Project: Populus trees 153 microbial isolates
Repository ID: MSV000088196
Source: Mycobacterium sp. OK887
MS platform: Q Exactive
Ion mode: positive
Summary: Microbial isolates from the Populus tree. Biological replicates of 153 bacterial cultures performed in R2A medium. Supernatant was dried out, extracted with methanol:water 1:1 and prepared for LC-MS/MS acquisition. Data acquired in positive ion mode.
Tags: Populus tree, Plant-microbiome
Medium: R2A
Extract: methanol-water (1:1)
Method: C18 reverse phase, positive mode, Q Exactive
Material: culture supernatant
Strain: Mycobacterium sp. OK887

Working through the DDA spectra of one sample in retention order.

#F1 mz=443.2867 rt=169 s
120.0809:3.7
126.0551:3.4
132.1020:6.9 C6H14NO2+
171.1129:11.3 C8H15N2O2+
183.1494:30.5 C10H19N2O+
187.1442:5.3 C9H19N2O2+
199.1078:47.0 C9H15N2O3+
211.1443:29.8 C11H19N2O2+
212.1477:3.4
215.1393:23.1 C10H19N2O3+
233.1499:27.1 C10H21N2O4+
243.1342:4.1 C11H19N2O4+
294.1816:3.7
312.1921:20.9 C15H26N3O4+
330.2026:100.0 C15H28N3O5+
331.2061:9.2
425.2762:3.7
443.2868:23.3 C21H39N4O6+ precursor
-> C21H39N4O6+; most likely C21H38N4O6 as [M+H]+. No structure assigned. (p = 1.00)

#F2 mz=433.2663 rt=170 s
110.0715:8.3 C5H8N3+
116.0708:9.3 C5H10NO2+
120.0809:17.6
129.1024:14.5
132.1020:21.8 C6H14NO2+
135.0918:34.7 C8H11N2+
136.0759:9.0 C8H10NO+
173.1287:70.6 C8H17N2O2+
179.0817:9.2 C9H11N2O2+
187.1442:16.9 C9H19N2O2+
201.1236:47.8 C9H17N2O3+
215.1394:44.7 C10H19N2O3+
233.1499:100.0 C10H21N2O4+
263.1395:23.8
271.1441:8.2 C16H19N2O2+
302.1717:18.7 C13H24N3O5+
328.1656:10.8
415.2560:10.9 C19H35N4O6+ (loss of H2O)
-> C19H37N4O7+; most likely C19H36N4O7 as [M+H]+. No structure assigned. (p = 0.98)

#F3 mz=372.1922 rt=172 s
110.0715:5.5 C5H8N3+
116.0707:5.7 C5H10NO2+
120.0809:18.3
128.0707:24.8 C6H10NO2+
129.1023:7.9
132.0808:25.2 C9H10N+
132.1020:3.8
177.1025:12.9 C10H13N2O+
201.1387:100.0 C13H17N2+
202.1423:6.6
213.1237:5.5 C10H17N2O3+
225.1966:4.5
229.1339:58.3 C14H17N2O+
230.1370:4.6
257.1287:57.5 C15H17N2O2+
258.1321:4.2
275.1393:27.7 C15H19N2O3+ (loss of C5H7NO)
372.1916:10.3 C20H26N3O4+ precursor
-> C20H26N3O4+; most likely C20H25N3O4 as [M+H]+. No structure assigned. Class: Carboxylic acids and derivatives. (p = 0.96)

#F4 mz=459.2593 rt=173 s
120.0809:4.7
126.0550:5.8 C6H8NO2+
129.1024:3.9
136.0758:3.1
158.0966:4.3 C11H12N+
169.1337:70.7 C9H17N2O+
185.1651:4.5 C10H21N2O+
195.1129:4.1 C10H15N2O2+
197.1286:57.7 C10H17N2O2+
198.1323:3.5
201.1235:5.0 C9H17N2O3+
229.1185:4.0 C10H17N2O4+
263.1394:54.0 C14H19N2O3+
264.1430:4.2
300.1921:4.7 C14H26N3O4+
360.1922:100.0 C19H26N3O4+ (loss of C5H9NO)
361.1956:11.8
459.2606:4.9 C24H35N4O5+ precursor
-> C24H35N4O5+; most likely C24H34N4O5 as [M+H]+. No structure assigned. Class: Polypeptides. (p = 0.98).
Ranked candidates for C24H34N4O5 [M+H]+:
- 23% CC(C)C(N)C(=O)N1CCCC1C(=O)N1CCCC1C(=O)NC(Cc1ccccc1)C(=O)O (in silico)
- 77% other

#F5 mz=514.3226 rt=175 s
110.0714:9.1 C5H8N3+
120.0809:12.2
129.1023:15.0
169.1337:14.1 C9H17N2O+
171.1130:23.5 C8H15N2O2+
171.1494:19.5 C9H19N2O+
197.1287:21.6 C10H17N2O2+
199.1079:44.5 C9H15N2O3+
199.1443:20.3 C10H19N2O2+
217.1551:16.3 C10H21N2O3+
280.1660:16.1 C14H22N3O3+
296.1973:10.2 C15H26N3O3+
298.1765:100.0 C14H24N3O4+
299.1797:10.6
369.2505:16.2 C18H33N4O4+
397.2452:34.3 C19H33N4O5+
413.2765:13.8 C20H37N4O5+
514.3238:25.0 C24H44N5O7+ precursor
-> C24H44N5O7+; most likely C24H43N5O7 as [M+H]+. No structure assigned. Class: Polypeptides. (p = 0.96).
Ranked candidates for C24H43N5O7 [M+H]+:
- 11% CC(C)C(NC(=O)C(NC(=O)C(NC(=O)C1CCCN1C(=O)C(N)C(C)O)C(C)C)C(C)C)C(=O)O (in silico)
- 89% other

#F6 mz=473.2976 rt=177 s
118.0863:6.1 C5H12NO2+
197.1286:3.0
215.1393:42.2 C10H19N2O3+
231.1705:54.4 C11H23N2O3+
232.1741:3.9
243.1342:100.0 C11H19N2O4+
244.1377:7.4
356.2183:4.9 C17H30N3O5+
-> C22H41N4O7+; most likely C22H40N4O7 as [M+H]+. No structure assigned. (p = 0.99)

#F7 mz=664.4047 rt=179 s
110.0715:7.9 C5H8N3+
116.0707:8.5 C5H10NO2+
129.1023:14.0
136.0758:7.1 C8H10NO+
155.0818:10.4 C7H11N2O2+
169.1338:12.1 C9H17N2O+
197.1288:11.2 C10H17N2O2+
211.1447:6.7 C11H19N2O2+
213.1236:100.0 C10H17N2O3+
226.1555:7.4 C11H20N3O2+
254.1502:16.5 C12H20N3O3+
308.1972:7.8 C16H26N3O3+
325.2239:24.9 C16H29N4O3+
353.2187:43.0
379.2705:6.9
407.2655:17.5
424.2924:33.4
452.2872:26.0 C22H38N5O5+
-> C32H54N7O8+; most likely C32H53N7O8 as [M+H]+. No structure assigned. Class: Polypeptides. (p = 0.96)

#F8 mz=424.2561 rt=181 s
110.0714:32.0 C5H8N3+
120.0809:5.8
128.1071:8.7 C7H14NO+
136.0758:6.2 C8H10NO+
166.0613:8.9 C7H8N3O2+
213.1236:7.5 C10H17N2O3+
219.1607:45.4 C12H19N4+
231.1606:8.2 C13H19N4+
234.1240:16.8 C12H16N3O2+
247.1556:100.0 C13H19N4O+
248.1595:6.6
249.1710:6.7 C13H21N4O+
251.1505:15.3 C12H19N4O2+
265.1663:12.2 C13H21N4O2+
269.1611:53.5 C12H21N4O3+
275.1505:51.7 C14H19N4O2+
293.1609:26.3 C14H21N4O3+
406.2453:20.7 C20H32N5O4+ (loss of H2O)
-> C20H34N5O5+; most likely C20H33N5O5 as [M+H]+. No structure assigned. (p = 0.95)

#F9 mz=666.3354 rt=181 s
102.0551:3.2
132.1020:47.1 C6H14NO2+
136.0758:47.0 C8H10NO+
197.1285:4.5 C10H17N2O2+
213.0874:6.1 C9H13N2O4+
231.0980:7.5 C9H15N2O5+
241.0822:24.3 C10H13N2O5+
243.1343:30.8 C11H19N2O4+
249.1601:100.0 C14H21N2O2+
250.1635:6.7
259.0928:23.1 C10H15N2O6+
261.1451:3.7
277.1551:59.3 C15H21N2O3+
278.1586:5.6
354.1667:6.6 C16H24N3O6+
372.1771:15.9 C16H26N3O7+
406.1978:16.4 C20H28N3O6+
535.2408:4.6 C25H35N4O9+
-> C31H48N5O11+; most likely C31H47N5O11 as [M+H]+. No structure assigned. (p = 0.97)

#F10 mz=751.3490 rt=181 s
120.0809:9.2
166.0865:8.2 C9H12NO2+
185.0558:16.3 C7H9N2O4+
199.1807:49.8 C11H23N2O+
227.1756:16.8 C12H23N2O2+
231.0614:33.6 C8H11N2O6+
245.0772:24.2 C9H13N2O6+
277.1187:17.6 C14H17N2O4+
314.0986:15.9 C12H16N3O7+
332.1092:32.9 C12H18N3O8+
342.0938:34.5 C13H16N3O8+
360.1043:100.0 C13H18N3O9+
361.1078:8.6
410.1564:9.7 C18H24N3O8+
461.1678:12.7 C21H25N4O8+
473.1880:14.7 C19H29N4O10+
507.1724:11.7 C22H27N4O10+
525.1833:23.8 C22H29N4O11+
-> C34H51N6O13+; most likely C34H50N6O13 as [M+H]+. No structure assigned. Class: Carboxylic acids and derivatives. (p = 0.90)

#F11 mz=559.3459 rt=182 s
171.1130:12.8 C8H15N2O2+
173.1287:12.0 C8H17N2O2+
201.1235:12.1 C9H17N2O3+
228.1347:13.3 C10H18N3O3+
240.1346:17.2 C11H18N3O3+
245.1863:15.0 C12H25N2O3+
269.1611:24.9 C12H21N4O3+
270.1452:7.8 C12H20N3O4+
287.1718:25.6 C12H23N4O4+
296.1972:8.5 C15H26N3O3+
297.1561:100.0 C13H21N4O4+
315.1667:68.7 C13H23N4O5+
353.2188:13.0
382.2453:27.4
383.2295:10.6 C18H31N4O5+
400.2560:42.8 C18H34N5O5+
410.2402:30.3 C19H32N5O5+
428.2508:15.8 C19H34N5O6+
-> C25H47N6O8+; most likely C25H46N6O8 as [M+H]+. No structure assigned. Class: Carboxylic acids and derivatives. (p = 0.98)

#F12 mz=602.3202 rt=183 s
110.0715:6.2 C5H8N3+
120.0808:27.3
126.0551:9.8 C6H8NO2+
129.1024:13.1
195.1128:6.3 C10H15N2O2+
211.1444:6.6 C11H19N2O2+
217.1339:18.1 C13H17N2O+
229.1553:9.6 C11H21N2O3+
233.1652:11.3 C14H21N2O+
245.1287:31.2 C14H17N2O2+
261.1448:10.5 C11H21N2O5+
261.1601:9.3 C15H21N2O2+
342.1819:22.4 C19H24N3O3+
358.2145:13.2
427.2713:14.9 C24H35N4O3+
455.2660:19.8
505.2663:24.1 C25H37N4O7+ (loss of C5H7NO)
602.3192:100.0 C30H44N5O8+ precursor
-> C30H44N5O8+; most likely C30H43N5O8 as [M+H]+. No structure assigned. (p = 0.96)

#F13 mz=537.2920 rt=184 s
110.0714:3.8
120.0809:6.8
129.1023:6.2
132.1020:9.4 C6H14NO2+
136.0759:100.0 C8H10NO+
137.0792:5.3
197.1284:3.8
213.1236:8.4 C10H17N2O3+
215.1394:45.0 C10H19N2O3+
229.1549:4.0 C11H21N2O3+
243.1343:61.1 C11H19N2O4+
244.1384:4.3
249.1602:7.3 C14H21N2O2+
273.1084:7.3 C11H17N2O6+
278.1389:6.3 C15H20NO4+
295.1656:71.7 C15H23N2O4+
296.1690:8.5
406.1976:4.4 C20H28N3O6+
-> C26H41N4O8+; most likely C26H40N4O8 as [M+H]+. No structure assigned. Class: Polypeptides. (p = 1.00)

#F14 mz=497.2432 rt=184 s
101.0711:4.2 C4H9N2O+
104.0530:99.6 C4H10NS+
120.0809:6.2
124.1123:4.2 C8H14N+
129.1024:6.1
144.1022:9.6 C7H14NO2+
166.0865:24.6 C9H12NO2+
173.1288:100.0 C8H17N2O2+
201.1236:95.6 C9H17N2O3+
202.1272:4.5
229.1553:6.7 C11H21N2O3+
231.0981:5.8 C9H15N2O5+
249.1239:7.2 C13H17N2O3+
280.1006:4.6 C14H18NO3S+
287.1428:5.9
297.1273:69.5 C14H21N2O3S+
298.1307:6.4
326.2080:14.7 C16H28N3O4+
-> C23H37N4O6S+; most likely C23H36N4O6S as [M+H]+. No structure assigned. (p = 1.00)

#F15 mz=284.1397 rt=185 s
126.0915:5.0
130.0653:100.0 C9H8N+ indolylmethyl (quinolinium)
131.0686:5.2
132.0809:8.7 C9H10N+ (piece *Cc1c[nH]c2ccccc12)
154.0866:3.5
170.0604:11.6 C11H8NO+
284.1398:27.8 C16H18N3O2+ precursor
-> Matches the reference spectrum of cyclo(L-Trp-L-Pro). Formula C16H17N3O2, ion [M+H]+, structure C1CCN2C(=O)C(Cc3c[nH]c4ccccc34)NC(=O)C12. No standard was run, so an isomer is possible. Class: Organic acids and derivatives > Carboxylic acids and derivatives.

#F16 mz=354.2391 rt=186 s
167.1544:100.0 C10H19N2+
168.1578:6.1
195.1493:71.3 C11H19N2O+
196.1528:5.0
201.1235:9.9 C9H17N2O3+
223.1443:87.0 C12H19N2O2+
224.1481:5.5
257.1862:37.5 C13H25N2O3+ (loss of C5H7NO)
258.1899:3.1
354.2391:31.4 C18H32N3O4+ precursor
-> C18H32N3O4+; most likely C18H31N3O4 as [M+H]+. No structure assigned. Class: Carboxylic acids and derivatives. (p = 0.92)

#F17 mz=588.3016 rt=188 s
116.0707:11.2 C5H10NO2+
120.0809:15.3
166.0865:25.8 C9H12NO2+
169.1337:21.8 C9H17N2O+
185.0922:22.9 C8H13N2O3+
197.1286:27.6 C10H17N2O2+
199.1079:18.6 C9H15N2O3+
205.1184:10.0 C8H17N2O4+
217.1339:18.1 C13H17N2O+
227.1029:76.3 C10H15N2O4+
229.1186:12.9 C10H17N2O4+
245.1288:11.3 C14H17N2O2+
263.1393:27.3 C14H19N2O3+
302.1714:56.1 C13H24N3O5+
303.1748:12.6
326.1715:35.0 C15H24N3O5+
344.1820:100.0 C15H26N3O6+
345.1855:9.8
-> C29H42N5O8+; most likely C29H41N5O8 as [M+H]+. No structure assigned. Class: Polypeptides. (p = 0.97)

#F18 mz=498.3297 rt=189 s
120.0809:14.4
127.0867:39.9 C6H11N2O+
129.1024:9.8
136.0759:8.9 C8H10NO+
155.0816:95.9 C7H11N2O2+
183.1494:23.2 C10H19N2O+
185.1651:12.5 C10H21N2O+
201.1236:8.2 C9H17N2O3+
211.1440:8.1 C11H19N2O2+
229.1551:10.9 C11H21N2O3+
231.1706:14.7 C11H23N2O3+
240.1709:41.2 C12H22N3O2+
254.1500:9.5 C12H20N3O3+
268.1659:100.0 C13H22N3O3+
269.1702:8.8
322.2130:15.4 C17H28N3O3+
339.2394:56.8 C17H31N4O3+
367.2343:26.7 C18H31N4O4+
-> C24H44N5O6+; most likely C24H43N5O6 as [M+H]+. No structure assigned. Class: Polypeptides. (p = 0.99)

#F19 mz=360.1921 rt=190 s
120.0809:14.3
126.0551:6.4 C6H8NO2+
128.1071:13.5 C7H14NO+
129.1024:6.1
132.1021:5.7 C6H14NO2+
133.0860:6.5
156.0814:8.8 C11H10N+
166.0864:5.1 C9H12NO2+
195.1133:6.8 C10H15N2O2+
197.0921:5.1 C9H13N2O3+
199.1810:6.7
200.1842:12.6
201.1234:8.2 C9H17N2O3+
217.1340:8.6 C13H17N2O+
263.1394:100.0 C14H19N2O3+ (loss of C5H7NO)
264.1429:6.7
267.0981:9.8
360.1923:54.2 C19H26N3O4+ precursor
-> Composition C19H26N3O4+; not identified further. Class: Polypeptides. May be an in-source fragment. (p = 1.00)

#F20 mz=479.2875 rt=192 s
110.0714:4.2 C5H8N3+
120.0809:10.6
129.1022:5.2
136.0759:5.1 C8H10NO+
166.0865:11.8 C9H12NO2+
173.1287:72.1 C8H17N2O2+
201.1236:100.0 C9H17N2O3+
202.1273:5.2
233.1649:3.4
251.1505:3.5
273.1451:4.7 C12H21N2O5+
279.1707:54.8 C15H23N2O3+
280.1738:5.6
314.2070:4.8 C15H28N3O4+
-> Composition C24H39N4O6+; not identified further. May be an in-source fragment. (p = 0.96)

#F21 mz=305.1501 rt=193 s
112.0758:100.0 C6H10NO+
112.1122:3.7
113.0791:4.0
140.0707:69.4 C7H10NO2+
146.0966:4.1 C10H12N+
192.1021:24.1 C11H14NO2+
-> C16H21N2O4+; most likely C16H20N2O4 as [M+H]+. No structure assigned. Class: Carboxylic acids and derivatives. (p = 0.99).
Ranked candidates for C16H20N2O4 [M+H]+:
- 28% CC(=O)N1CCCC1C(=O)NC(Cc1ccccc1)C(=O)O
- 6% CC(=O)NC(Cc1ccccc1)C(=O)N1CCCC1C(=O)O
- 66% other

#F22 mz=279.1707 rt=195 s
120.0809:47.2
166.0864:100.0 C9H12NO2+
167.0898:3.9
231.1131:19.0 C13H15N2O2+ (loss of C2H8O)
233.1651:9.6 C14H21N2O+ (loss of CH2O2)
279.1707:18.3 C15H23N2O3+ precursor
-> Composition C15H23N2O3+; not identified further. Class: Carboxylic acids and derivatives. (p = 0.99)

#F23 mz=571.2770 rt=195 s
120.0809:37.1
132.1020:7.0 C6H14NO2+
136.0758:46.1 C8H10NO+
197.1286:18.1 C10H17N2O2+
225.1238:3.5
243.1342:65.6 C11H19N2O4+
244.1379:4.7
261.1447:4.7 C11H21N2O5+
265.1184:6.5 C13H17N2O4+
283.1444:100.0 C17H19N2O2+
284.1480:9.9
293.1135:14.6 C14H17N2O5+
311.1394:26.6 C18H19N2O3+
312.1427:3.5
440.1819:4.1 C23H26N3O6+
-> C29H39N4O8+; most likely C29H38N4O8 as [M+H]+. No structure assigned. Class: Polypeptides. (p = 1.00).
Ranked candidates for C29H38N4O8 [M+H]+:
- 7% CC(C)CC(NC(=O)C(CCC(=O)O)NC(=O)C(Cc1ccc(O)cc1)NC(=O)C(N)Cc1ccccc1)C(=O)O (in silico)
- 6% CCC(C)C(NC(=O)C(CCC(=O)O)NC(=O)C(Cc1ccc(O)cc1)NC(=O)C(N)Cc1ccccc1)C(=O)O (in silico)
- 87% other

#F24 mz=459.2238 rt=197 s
118.0863:10.3 C5H12NO2+
156.0811:11.7 C11H10N+
158.0966:100.0 C11H12N+
159.1000:6.0
168.0807:5.7 C12H10N+
184.0758:6.3 C12H10NO+
185.1075:51.6 C12H13N2+
196.0758:31.8 C13H10NO+
213.1024:6.3 C13H13N2O+
229.1185:11.4 C10H17N2O4+
257.1134:20.1 C11H17N2O5+
284.1245:5.8 C12H18N3O5+
285.1083:28.9 C12H17N2O6+
314.1501:13.0 C17H20N3O3+
325.1187:8.2 C18H17N2O4+
342.1451:19.9 C18H20N3O4+
442.1976:6.4 C23H28N3O6+ (loss of NH3)
459.2245:5.4 C23H31N4O6+ precursor
-> C23H31N4O6+; most likely C23H30N4O6 as [M+H]+. No structure assigned. Class: Carboxylic acids and derivatives. (p = 1.00)

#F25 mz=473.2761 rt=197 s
120.0808:3.6
217.1337:20.3 C13H17N2O+
229.1548:100.0 C11H21N2O3+
230.1583:5.9
245.1285:10.1 C14H17N2O2+
376.2233:5.1 C20H30N3O4+ (loss of C5H7NO)
-> C25H37N4O5+; most likely C25H36N4O5 as [M+H]+. No structure assigned. Class: Polypeptides. (p = 1.00).
Ranked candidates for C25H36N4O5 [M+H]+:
- 19% CCC(C)C(NC(=O)C1CCCN1C(=O)C(Cc1ccccc1)NC(=O)C1CCCN1)C(=O)O (in silico)
- 3% CC(C)CC(NC(=O)C1CCCN1C(=O)C(Cc1ccccc1)NC(=O)C1CCCN1)C(=O)O (in silico)
- 78% other

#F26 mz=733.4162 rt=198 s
118.0863:17.1 C5H12NO2+
136.0758:12.4 C8H10NO+
183.1494:65.5 C10H19N2O+
211.1443:100.0 C11H19N2O2+
281.1501:17.2
306.2181:12.0 C17H28N3O2+
324.2285:19.7 C17H30N3O3+
340.1870:96.0 C16H26N3O5+
378.2007:17.4
392.1826:11.1 C19H26N3O6+
425.2760:11.3
453.2712:59.9
475.2570:11.9
503.2509:37.7 C25H35N4O7+
588.3405:16.0 C30H46N5O7+
616.3365:11.0
620.3298:29.9 C30H46N5O9+
733.4160:27.0 C36H57N6O10+ precursor
-> C36H57N6O10+; most likely C36H56N6O10 as [M+H]+. No structure assigned. Class: Polypeptides. (p = 0.97)

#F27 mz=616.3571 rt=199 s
102.0552:6.4 C4H8NO2+
110.0714:5.9 C5H8N3+
120.0809:8.7
129.1023:15.6
132.1021:29.9 C6H14NO2+
136.0759:7.8 C8H10NO+
159.0918:5.8 C10H11N2+
197.1284:13.3 C10H17N2O2+
215.1393:55.2 C10H19N2O3+
229.1547:9.3 C11H21N2O3+
243.1343:100.0 C11H19N2O4+
244.1374:6.3
245.1863:10.0 C12H25N2O3+
354.1666:5.5 C16H24N3O6+
360.1917:6.2
372.1770:73.3 C16H26N3O7+
373.1808:5.9
485.2619:7.2 C22H37N4O8+
-> C28H50N5O10+; most likely C28H49N5O10 as [M+H]+. No structure assigned. (p = 0.92)

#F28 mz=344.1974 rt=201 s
132.1021:4.4 C6H14NO2+
141.1023:9.5 C7H13N2O+
144.0808:3.5
158.0966:100.0 C11H12N+
159.1000:5.1
168.0809:6.3 C12H10N+
170.0602:3.9
170.0966:13.7 C12H12N+
184.0759:8.8 C12H10NO+
185.1075:13.1 C12H13N2+
187.1080:5.1 C8H15N2O3+
187.1230:5.5 C12H15N2+
195.0766:13.9 C9H11N2O3+
196.0756:7.3 C13H10NO+
288.1343:5.0 C15H18N3O3+ (loss of C4H8)
301.1550:4.0
327.1707:14.1 C19H23N2O3+ (loss of NH3)
344.1973:4.8 C19H26N3O3+ precursor
-> C19H26N3O3+; most likely C19H25N3O3 as [M+H]+. No structure assigned. Class: Carboxylic acids and derivatives. (p = 0.99).
Ranked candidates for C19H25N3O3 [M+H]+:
- 11% CCC(C)C(NC(=O)C1Cc2c([nH]c3ccccc23)C(C)N1)C(=O)O (in silico)
- 3% CC(C)CC(NC(=O)C1Cc2c([nH]c3ccccc23)C(C)N1)C(=O)O (in silico)
- 86% other

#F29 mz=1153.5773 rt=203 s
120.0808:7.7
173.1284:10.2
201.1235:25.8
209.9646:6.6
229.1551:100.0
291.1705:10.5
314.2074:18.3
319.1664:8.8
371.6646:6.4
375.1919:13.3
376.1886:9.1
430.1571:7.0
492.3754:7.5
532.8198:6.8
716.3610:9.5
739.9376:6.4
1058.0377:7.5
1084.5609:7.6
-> Unknown.
